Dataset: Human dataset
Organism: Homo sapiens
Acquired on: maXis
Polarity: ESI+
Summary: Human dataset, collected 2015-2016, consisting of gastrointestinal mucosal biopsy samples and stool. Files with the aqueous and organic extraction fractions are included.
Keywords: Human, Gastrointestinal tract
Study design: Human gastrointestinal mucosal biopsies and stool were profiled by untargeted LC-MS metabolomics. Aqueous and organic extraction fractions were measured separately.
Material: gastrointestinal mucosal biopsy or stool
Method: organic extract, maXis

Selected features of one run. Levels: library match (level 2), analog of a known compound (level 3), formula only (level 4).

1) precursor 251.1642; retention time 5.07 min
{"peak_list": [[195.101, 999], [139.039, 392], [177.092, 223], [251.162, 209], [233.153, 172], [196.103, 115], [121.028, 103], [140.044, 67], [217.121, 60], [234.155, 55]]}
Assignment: The ion is C15H23O3+.
Annotated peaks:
- 251.162 = precursor
- 233.153 = C15H21O2+ (loss of H2O)
- 217.121 = C14H17O2+ (loss of CH6O)
- 195.101 = C11H15O3+ (loss of C4H8)
- 177.092 = C11H13O2+ (loss of C4H10O)
- 139.039 = C7H7O3+
- 121.028 = C7H5O2+

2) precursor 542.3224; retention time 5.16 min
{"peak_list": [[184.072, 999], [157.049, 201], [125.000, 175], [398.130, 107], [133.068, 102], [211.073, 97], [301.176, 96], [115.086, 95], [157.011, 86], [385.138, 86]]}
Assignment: The ion is C28H49NO7P+.
Annotated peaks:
- 301.176 = C12H30O6P+
- 211.073 = C7H16O5P+
- 184.072 = C5H15NO4P+
- 157.049 = C7H9O4+
- 125.000 = C2H6O4P+

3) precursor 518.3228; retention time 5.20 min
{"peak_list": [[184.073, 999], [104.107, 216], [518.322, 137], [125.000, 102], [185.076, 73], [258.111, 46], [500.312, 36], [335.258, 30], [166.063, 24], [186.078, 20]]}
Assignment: LPC 18:3, C26H48NO7P, [M+H]+; lysophosphatidylcholine by its class-specific fragments.
Annotated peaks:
- 518.322 = precursor
- 184.073 = C5H15NO4P+
- 125.000 = C2H6O4P+
- 104.107 = C5H14NO+

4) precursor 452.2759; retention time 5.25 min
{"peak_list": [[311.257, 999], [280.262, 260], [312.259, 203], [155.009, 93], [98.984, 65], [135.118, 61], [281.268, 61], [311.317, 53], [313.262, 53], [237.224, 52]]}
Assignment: The ion is C21H43NO7P+.
Annotated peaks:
- 311.257 = C19H35O3+
- 135.118 = C10H15+
- 98.984 = H4O4P+

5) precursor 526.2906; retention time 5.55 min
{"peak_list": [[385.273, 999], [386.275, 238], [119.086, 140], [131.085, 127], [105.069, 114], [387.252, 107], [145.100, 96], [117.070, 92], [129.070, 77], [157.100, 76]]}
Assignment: Level 3: LPE 22:6 | C27H44NO7P | [M+H]+.
Annotated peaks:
- 145.100 = C11H13+
- 131.085 = C10H11+
- 129.070 = C10H9+
- 119.086 = C9H11+
- 117.070 = C9H9+
- 105.069 = C8H9+

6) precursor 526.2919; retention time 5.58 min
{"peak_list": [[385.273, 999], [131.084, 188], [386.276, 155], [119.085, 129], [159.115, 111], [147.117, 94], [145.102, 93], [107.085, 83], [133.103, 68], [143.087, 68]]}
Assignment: lysophosphatidylethanolamine; LPE 22:6; C27H44NO7P; [M+H]+.
Annotated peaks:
- 385.273 = C25H37O3+
- 147.117 = C11H15+
- 145.102 = C11H13+
- 119.085 = C9H11+
- 107.085 = C8H11+

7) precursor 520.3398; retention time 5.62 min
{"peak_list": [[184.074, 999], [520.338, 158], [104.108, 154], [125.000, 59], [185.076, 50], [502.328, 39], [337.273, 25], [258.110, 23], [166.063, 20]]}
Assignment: [M+H]+ of LPC 18:2, C26H50NO7P (rule-based lipid annotation).
Annotated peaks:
- 520.338 = precursor
- 184.074 = C5H15NO4P+
- 125.000 = C2H6O4P+
- 104.108 = C5H14NO+

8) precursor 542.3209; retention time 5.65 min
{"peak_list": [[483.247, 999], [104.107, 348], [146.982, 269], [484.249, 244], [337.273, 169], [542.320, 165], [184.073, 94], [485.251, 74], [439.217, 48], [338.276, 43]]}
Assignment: Likely formula C26H50NO7P ([M+Na]+, ion C26H50NNaO7P+).
Annotated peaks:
- 542.320 = precursor
- 483.247 = C23H41NaO7P+ (loss of C3H9N)
- 146.982 = C2H5NaO4P+
- 104.107 = C5H14NO+

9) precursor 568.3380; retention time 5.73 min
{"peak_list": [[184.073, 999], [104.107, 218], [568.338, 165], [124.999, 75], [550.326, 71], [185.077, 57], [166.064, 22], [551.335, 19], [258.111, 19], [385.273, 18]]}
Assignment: lysophosphatidylcholine; LPC 22:6; C30H50NO7P; [M+H]+. The chain is known only by its carbons and double bonds.
Annotated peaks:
- 568.338 = precursor
- 184.073 = C5H15NO4P+
- 124.999 = C2H6O4P+
- 104.107 = C5H14NO+

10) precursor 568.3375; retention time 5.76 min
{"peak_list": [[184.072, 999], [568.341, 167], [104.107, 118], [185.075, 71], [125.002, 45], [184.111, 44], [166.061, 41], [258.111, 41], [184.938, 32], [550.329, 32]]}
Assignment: [M+H]+ of LPC 22:6, C30H50NO7P (rule-based lipid annotation).
Annotated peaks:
- 568.341 = precursor
- 258.111 = C8H21NO6P+
- 184.072 = C5H15NO4P+
- 104.107 = C5H14NO+

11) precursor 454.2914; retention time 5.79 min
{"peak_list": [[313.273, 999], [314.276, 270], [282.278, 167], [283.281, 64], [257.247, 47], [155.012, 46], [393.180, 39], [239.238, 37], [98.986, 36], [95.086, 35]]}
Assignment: LPE 16:0, C21H44NO7P, [M+H]+; lysophosphatidylethanolamine by its class-specific fragments.
Annotated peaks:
- 313.273 = C19H37O3+
- 282.278 = C18H36NO+
- 257.247 = C16H33O2+

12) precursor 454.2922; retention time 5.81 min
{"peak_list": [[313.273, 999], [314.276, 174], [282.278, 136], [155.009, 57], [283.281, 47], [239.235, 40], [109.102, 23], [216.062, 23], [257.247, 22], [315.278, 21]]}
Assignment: [M+H]+ of LPE 16:0, C21H44NO7P (rule-based lipid annotation).
Annotated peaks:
- 313.273 = C19H37O3+
- 282.278 = C18H36NO+

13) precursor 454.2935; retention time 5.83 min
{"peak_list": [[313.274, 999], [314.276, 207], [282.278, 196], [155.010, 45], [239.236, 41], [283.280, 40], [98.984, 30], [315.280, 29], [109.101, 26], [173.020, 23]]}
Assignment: Lipid: LPE 16:0 (C21H44NO7P, [M+H]+).
Annotated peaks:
- 313.274 = C19H37O3+
- 282.278 = C18H36NO+
- 239.236 = C16H31O+
- 155.010 = C3H8O5P+

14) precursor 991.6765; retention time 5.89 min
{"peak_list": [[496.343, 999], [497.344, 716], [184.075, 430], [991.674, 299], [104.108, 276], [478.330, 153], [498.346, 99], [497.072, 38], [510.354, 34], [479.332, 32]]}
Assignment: The ion is C48H101N2O14P2+.
Annotated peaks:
- 991.674 = precursor
- 104.108 = C5H14NO+

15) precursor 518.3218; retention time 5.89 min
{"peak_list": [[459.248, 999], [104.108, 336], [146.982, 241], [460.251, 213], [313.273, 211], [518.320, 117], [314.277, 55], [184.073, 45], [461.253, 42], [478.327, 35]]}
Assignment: Level 3: C24H50NO7P | [M+Na]+ | LPC 16:0 or isomer. Branching and the place of the chain on the backbone are not determined.
Annotated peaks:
- 518.320 = precursor
- 459.248 = C21H41NaO7P+ (loss of C3H9N)
- 313.273 = C19H37O3+
- 146.982 = C2H5NaO4P+
- 104.108 = C5H14NO+

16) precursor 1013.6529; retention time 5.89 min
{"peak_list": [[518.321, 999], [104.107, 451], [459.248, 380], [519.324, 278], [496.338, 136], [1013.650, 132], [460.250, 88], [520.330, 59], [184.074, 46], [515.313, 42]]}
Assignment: The ion is C48H100N2NaO14P2+.
Annotated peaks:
- 104.107 = C5H14NO+

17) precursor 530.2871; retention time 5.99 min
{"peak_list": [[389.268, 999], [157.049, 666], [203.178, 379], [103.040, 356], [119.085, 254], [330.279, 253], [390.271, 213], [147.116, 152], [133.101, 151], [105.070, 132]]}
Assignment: Likely formula C26H44NO8P ([M+H]+, ion C26H45NO8P+).
Annotated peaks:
- 389.268 = C24H37O4+
- 330.279 = C22H36NO+
- 157.049 = C7H9O4+
- 147.116 = C11H15+
- 133.101 = C10H13+
- 119.085 = C9H11+
- 105.070 = C8H9+
- 103.040 = C4H7O3+
Candidates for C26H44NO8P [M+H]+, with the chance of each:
- CCCCCC=CCC=CCC=CCC=CCCCC(=O)OCC(COP(=O)(O)OCCN)OC=O (in silico) (0.07)
- CCCCCC=CCC=CCC=CCC=CCCCC(=O)OC(COC=O)COP(=O)(O)OCCN (in silico) (0.06)
- something else (0.87)

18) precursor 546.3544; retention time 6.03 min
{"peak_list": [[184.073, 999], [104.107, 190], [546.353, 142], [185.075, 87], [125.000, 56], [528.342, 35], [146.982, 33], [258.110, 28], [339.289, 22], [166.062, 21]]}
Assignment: Likely formula C28H52NO7P ([M+H]+, ion C28H53NO7P+).
Annotated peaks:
- 546.353 = precursor
- 184.073 = C5H15NO4P+
- 125.000 = C2H6O4P+
- 104.107 = C5H14NO+

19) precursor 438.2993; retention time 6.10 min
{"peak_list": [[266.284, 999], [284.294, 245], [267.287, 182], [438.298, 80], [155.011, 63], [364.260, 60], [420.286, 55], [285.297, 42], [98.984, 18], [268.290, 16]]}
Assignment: Lipid LPE O-16:1 (C21H44NO6P, [M+H]+), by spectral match.
Annotated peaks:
- 438.298 = precursor
- 420.286 = C21H43NO5P+ (loss of H2O)
- 364.260 = C18H39NO4P+ (loss of C3H6O2)
- 284.294 = C18H38NO+
- 266.284 = C18H36N+
- 155.011 = C3H8O5P+
- 98.984 = H4O4P+

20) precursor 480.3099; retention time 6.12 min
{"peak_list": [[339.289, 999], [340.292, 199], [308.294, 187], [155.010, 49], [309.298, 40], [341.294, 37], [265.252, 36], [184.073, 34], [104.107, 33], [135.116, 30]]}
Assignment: Lipid LPE 18:1 (C23H46NO7P, [M+H]+), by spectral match.
Annotated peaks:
- 339.289 = C21H39O3+
- 308.294 = C20H38NO+
- 265.252 = C18H33O+
- 155.010 = C3H8O5P+
- 135.116 = C10H15+

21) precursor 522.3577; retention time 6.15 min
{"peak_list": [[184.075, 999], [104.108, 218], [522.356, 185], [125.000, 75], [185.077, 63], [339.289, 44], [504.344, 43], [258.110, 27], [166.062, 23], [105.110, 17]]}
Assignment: C26H52NO7P, seen as [M+H]+: LPC 18:1.
Annotated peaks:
- 522.356 = precursor
- 504.344 = C26H51NO6P+ (loss of H2O)
- 339.289 = C21H39O3+
- 258.110 = C8H21NO6P+
- 184.075 = C12H10NO+
- 166.062 = C5H13NO3P+
- 125.000 = C2H6O4P+
- 104.108 = C5H14NO+

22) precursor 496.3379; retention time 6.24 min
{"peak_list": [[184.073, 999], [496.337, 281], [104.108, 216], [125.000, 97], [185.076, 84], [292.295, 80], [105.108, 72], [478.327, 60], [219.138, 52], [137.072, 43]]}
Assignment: Level 3: LPC 16:0 | C24H50NO7P | [M+H]+. Branching and the place of the chain on the backbone are not determined.
Annotated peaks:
- 496.337 = precursor
- 478.327 = C24H49NO6P+ (loss of H2O)
- 219.138 = C14H19O2+
- 184.073 = C5H15NO4P+
- 125.000 = C2H6O4P+
- 104.108 = C5H14NO+

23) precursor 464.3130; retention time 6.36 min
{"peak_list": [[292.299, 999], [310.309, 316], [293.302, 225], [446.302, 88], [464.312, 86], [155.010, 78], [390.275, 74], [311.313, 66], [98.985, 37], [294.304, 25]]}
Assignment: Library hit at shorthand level: LPE O-18:2 | C23H46NO6P | [M+H]+.
Annotated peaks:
- 464.312 = precursor
- 446.302 = C23H45NO5P+ (loss of H2O)
- 390.275 = C20H41NO4P+ (loss of C3H6O2)
- 310.309 = C20H40NO+
- 292.299 = C20H38N+
- 155.010 = C3H8O5P+

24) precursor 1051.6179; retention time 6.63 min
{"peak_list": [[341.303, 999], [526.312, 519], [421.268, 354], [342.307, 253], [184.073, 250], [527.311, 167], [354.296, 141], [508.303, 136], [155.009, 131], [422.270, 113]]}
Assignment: The ion is C48H97N2O18P2+.
Annotated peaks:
- 341.303 = C21H41O3+
- 184.073 = C5H15NO4P+
- 155.009 = C5H3N2O4+

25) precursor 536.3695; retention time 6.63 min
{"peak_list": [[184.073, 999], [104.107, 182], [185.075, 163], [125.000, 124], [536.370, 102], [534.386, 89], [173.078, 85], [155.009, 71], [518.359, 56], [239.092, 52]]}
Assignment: Level 3: LPC 19:1 | C27H54NO7P | [M+H]+.
Annotated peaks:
- 536.370 = precursor
- 518.359 = C27H53NO6P+ (loss of H2O)
- 184.073 = C5H15NO4P+
- 125.000 = C2H6O4P+
- 104.107 = C5H14NO+

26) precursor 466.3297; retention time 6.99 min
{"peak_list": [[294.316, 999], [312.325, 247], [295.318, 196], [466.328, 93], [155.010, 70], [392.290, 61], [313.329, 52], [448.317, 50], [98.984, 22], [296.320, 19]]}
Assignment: The ion is C23H49NO6P+.
Annotated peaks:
- 466.328 = precursor
- 448.317 = C23H47NO5P+ (loss of H2O)
- 392.290 = C20H43NO4P+ (loss of C3H6O2)
- 312.325 = C20H42NO+
- 294.316 = C20H40N+
- 155.010 = C3H8O5P+

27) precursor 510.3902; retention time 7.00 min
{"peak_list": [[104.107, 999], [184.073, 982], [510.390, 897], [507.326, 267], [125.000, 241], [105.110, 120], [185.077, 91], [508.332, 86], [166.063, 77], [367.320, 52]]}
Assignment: C26H56NO6P, [M+H]+: LPC O-18:0 or an isomer (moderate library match).
Annotated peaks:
- 510.390 = precursor
- 184.073 = C5H15NO4P+
- 125.000 = C2H6O4P+
- 104.107 = C5H14NO+

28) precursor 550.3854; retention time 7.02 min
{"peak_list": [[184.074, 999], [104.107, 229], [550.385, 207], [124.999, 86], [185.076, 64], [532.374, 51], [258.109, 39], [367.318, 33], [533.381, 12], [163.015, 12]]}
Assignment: LPC 20:1, C28H56NO7P, [M+H]+; lysophosphatidylcholine by its class-specific fragments.
Annotated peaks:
- 550.385 = precursor
- 532.374 = C28H55NO6P+ (loss of H2O)
- 184.074 = C5H15NO4P+
- 124.999 = C2H6O4P+
- 104.107 = C5H14NO+

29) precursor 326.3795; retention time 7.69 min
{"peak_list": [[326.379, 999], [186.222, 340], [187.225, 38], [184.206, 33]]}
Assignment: Didecyl-dimethylammonium, CCCCCCCCCC[N+](C)(C)CCCCCCCCCC or a close isomer (C22H48N, [M]+).
Annotated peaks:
- 326.379 = precursor
- 186.222 = C12H28N+
- 184.206 = C12H26N+
Candidates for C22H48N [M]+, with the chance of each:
- Didecyl-dimethylammonium, CCCCCCCCCC[N+](C)(C)CCCCCCCCCC (0.48)
- something else (0.52)

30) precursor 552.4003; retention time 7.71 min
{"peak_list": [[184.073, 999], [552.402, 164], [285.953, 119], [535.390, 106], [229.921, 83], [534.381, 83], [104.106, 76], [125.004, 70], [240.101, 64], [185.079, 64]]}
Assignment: Lipid: LPC 20:0 (C28H58NO7P, [M+H]+).
Annotated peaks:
- 552.402 = precursor
- 184.073 = C5H15NO4P+
- 104.106 = C5H14NO+

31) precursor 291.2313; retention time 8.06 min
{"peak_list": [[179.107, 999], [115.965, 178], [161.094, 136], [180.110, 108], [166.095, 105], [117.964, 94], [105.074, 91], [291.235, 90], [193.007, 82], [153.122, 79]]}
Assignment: The ion is C19H31O2+.
Annotated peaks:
- 291.235 = precursor
- 179.107 = C11H15O2+

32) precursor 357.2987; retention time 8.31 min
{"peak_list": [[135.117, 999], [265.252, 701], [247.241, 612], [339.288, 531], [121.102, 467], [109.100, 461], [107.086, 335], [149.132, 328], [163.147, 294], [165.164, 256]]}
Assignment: C21H40O4, [M+H]+: MG 18:1 or an isomer (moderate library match).
Annotated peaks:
- 339.288 = C21H39O3+ (loss of H2O)
- 265.252 = C18H33O+ (loss of C3H8O3)
- 247.241 = C18H31+
- 165.164 = C12H21+
- 149.132 = C11H17+
- 135.117 = C10H15+
- 121.102 = C9H13+
- 109.100 = C8H13+
- 107.086 = C8H11+

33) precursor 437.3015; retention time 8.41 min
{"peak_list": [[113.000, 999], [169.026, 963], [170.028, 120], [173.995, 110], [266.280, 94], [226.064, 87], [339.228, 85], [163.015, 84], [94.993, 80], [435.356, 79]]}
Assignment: The ion is C27H42NaO3+. Another ion of the same compound would help confirm this.
Annotated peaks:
- 339.228 = C21H32NaO2+ (loss of C6H10O)
- 169.026 = C9H6NaO2+

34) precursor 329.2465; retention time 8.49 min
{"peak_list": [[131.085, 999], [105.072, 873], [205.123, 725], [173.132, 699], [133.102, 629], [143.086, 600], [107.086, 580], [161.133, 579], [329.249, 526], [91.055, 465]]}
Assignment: The ion is C22H33O2+.
Annotated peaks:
- 329.249 = precursor
- 205.123 = C13H17O2+
- 173.132 = C13H17+
- 161.133 = C12H17+
- 143.086 = C11H11+
- 133.102 = C10H13+
- 131.085 = C10H11+
- 107.086 = C8H11+
- 91.055 = C7H7+

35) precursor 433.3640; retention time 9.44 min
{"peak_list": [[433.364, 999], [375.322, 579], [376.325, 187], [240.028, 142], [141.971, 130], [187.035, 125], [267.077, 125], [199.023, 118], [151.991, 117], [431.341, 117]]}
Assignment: Unknown.

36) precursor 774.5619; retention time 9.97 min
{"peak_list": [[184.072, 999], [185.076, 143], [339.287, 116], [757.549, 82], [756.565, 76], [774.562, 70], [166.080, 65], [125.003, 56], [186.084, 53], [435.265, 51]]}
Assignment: The ion is C42H81NO9P+.
Annotated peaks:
- 774.562 = precursor
- 184.072 = C9H12O4+•

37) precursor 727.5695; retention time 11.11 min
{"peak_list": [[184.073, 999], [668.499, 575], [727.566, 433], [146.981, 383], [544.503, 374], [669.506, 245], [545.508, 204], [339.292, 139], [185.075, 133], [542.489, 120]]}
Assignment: The ion is C39H81N2NaO6P+.
Annotated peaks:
- 668.499 = C36H72NNaO6P+ (loss of C3H9N)

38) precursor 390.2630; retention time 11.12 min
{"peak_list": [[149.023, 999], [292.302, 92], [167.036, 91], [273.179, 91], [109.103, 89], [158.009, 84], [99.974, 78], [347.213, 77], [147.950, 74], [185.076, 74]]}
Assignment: The ion is C23H36NO4+. Likely class: Benzene and substituted derivatives.
Annotated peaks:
- 149.023 = C8H5O3+
